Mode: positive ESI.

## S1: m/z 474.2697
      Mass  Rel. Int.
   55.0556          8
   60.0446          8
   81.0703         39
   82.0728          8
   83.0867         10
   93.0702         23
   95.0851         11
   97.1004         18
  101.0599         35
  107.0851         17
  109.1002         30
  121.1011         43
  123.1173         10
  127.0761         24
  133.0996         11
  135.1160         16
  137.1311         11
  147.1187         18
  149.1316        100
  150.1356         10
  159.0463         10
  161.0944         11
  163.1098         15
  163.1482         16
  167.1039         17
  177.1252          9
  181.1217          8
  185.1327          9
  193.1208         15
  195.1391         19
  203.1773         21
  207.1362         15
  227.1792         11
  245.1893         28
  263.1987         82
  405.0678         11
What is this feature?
Likely formula C23H36O9 ([M+NH4]+, ion C23H40NO9+). Estimated probability 0.91.
Peak assignments: 81.0703: C6H9+ | 93.0702: C7H9+ | 95.0851: C7H11+ | 97.1004: C7H13+ | 101.0599: C5H9O2+ | 107.0851: C8H11+ | 109.1002: C8H13+ | 121.1011: C9H13+ | 123.1173: C9H15+ | 135.1160: C10H15+ | 149.1316: C11H17+ | 163.1482: C12H19+ | 181.1217: C11H17O2+ | 185.1327: C14H17+ | 227.1792: C17H23+ | 245.1893: C17H25O+

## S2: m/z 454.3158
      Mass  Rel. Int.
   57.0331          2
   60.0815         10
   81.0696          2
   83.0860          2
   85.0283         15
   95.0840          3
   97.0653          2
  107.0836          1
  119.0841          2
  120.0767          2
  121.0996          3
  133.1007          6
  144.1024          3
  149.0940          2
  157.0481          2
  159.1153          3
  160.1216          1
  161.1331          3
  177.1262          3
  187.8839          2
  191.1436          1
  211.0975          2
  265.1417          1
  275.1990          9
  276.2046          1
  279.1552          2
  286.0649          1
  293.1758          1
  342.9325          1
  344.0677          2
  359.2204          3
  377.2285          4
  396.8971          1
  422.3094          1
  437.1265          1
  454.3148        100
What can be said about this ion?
CAR 18:3;O2, C25H43NO6, [M+H]+; acylcarnitine by its class-specific fragments.
Peak assignments: 57.0331: C3H5O+ | 60.0815: C3H10N+ | 81.0696: C6H9+ | 83.0860: C6H11+ | 85.0283: C4H5O2+ | 97.0653: C6H9O+ | 133.1007: C10H13+ | 144.1024: C7H14NO2+ | 161.1331: C12H17+ | 177.1262: C12H17O+ | 265.1417: C15H21O4+ (C10H23NO2 lost) | 275.1990: C18H27O2+ (C7H17NO4 lost) | 359.2204: C22H31O4+ (C3H13NO2 lost) | 454.3148: C25H44NO6+ (precursor)

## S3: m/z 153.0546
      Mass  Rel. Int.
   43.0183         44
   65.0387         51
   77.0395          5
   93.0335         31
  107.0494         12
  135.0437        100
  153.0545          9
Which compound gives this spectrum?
The ion is C8H9O3+. Estimated probability 1.00.
Peak assignments: 43.0183: C2H3O+ (C6H6O2 lost) | 65.0387: C5H5+ (C3H4O3 lost) | 93.0335: C6H5O+ (C2H4O2 lost) | 107.0494: C7H7O+ (CH2O2 lost) | 135.0437: C8H7O2+ (H2O lost)

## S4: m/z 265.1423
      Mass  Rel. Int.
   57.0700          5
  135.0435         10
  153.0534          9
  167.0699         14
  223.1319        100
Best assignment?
The ion is C15H21O4+. Estimated probability 1.00.
Peak assignments: 57.0700: C4H9+ | 135.0435: C8H7O2+ (C7H14O2 lost) | 153.0534: C8H9O3+ (C7H12O lost) | 167.0699: C9H11O3+ (C6H10O lost) | 223.1319: C13H19O3+ (C2H2O lost)

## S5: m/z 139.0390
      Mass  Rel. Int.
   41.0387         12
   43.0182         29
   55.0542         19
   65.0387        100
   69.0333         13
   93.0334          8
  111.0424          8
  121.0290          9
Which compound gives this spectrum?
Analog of 4-hydroxy-3,5,6-trimethyl-2H-pyran-2-one (Cc1oc(=O)c(C)c(O)c1C); mass difference -16.0313, -CH4. Likely C7H6O3, observed as [M+H]+. The scaffold is a hypothesis.
Peak assignments: 41.0387: C3H5+ (C4H2O3 lost) | 43.0182: C2H3O+ (C5H4O2 lost) | 55.0542: C4H7+ (C3O3 lost) | 65.0387: C5H5+ (C2H2O3 lost) | 69.0333: C4H5O+ (C3H2O2 lost) | 93.0334: C6H5O+ (CH2O2 lost)

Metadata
Organism: Homo sapiens
Mass spectrometer: 6545 Q-TOF LC/MS
Study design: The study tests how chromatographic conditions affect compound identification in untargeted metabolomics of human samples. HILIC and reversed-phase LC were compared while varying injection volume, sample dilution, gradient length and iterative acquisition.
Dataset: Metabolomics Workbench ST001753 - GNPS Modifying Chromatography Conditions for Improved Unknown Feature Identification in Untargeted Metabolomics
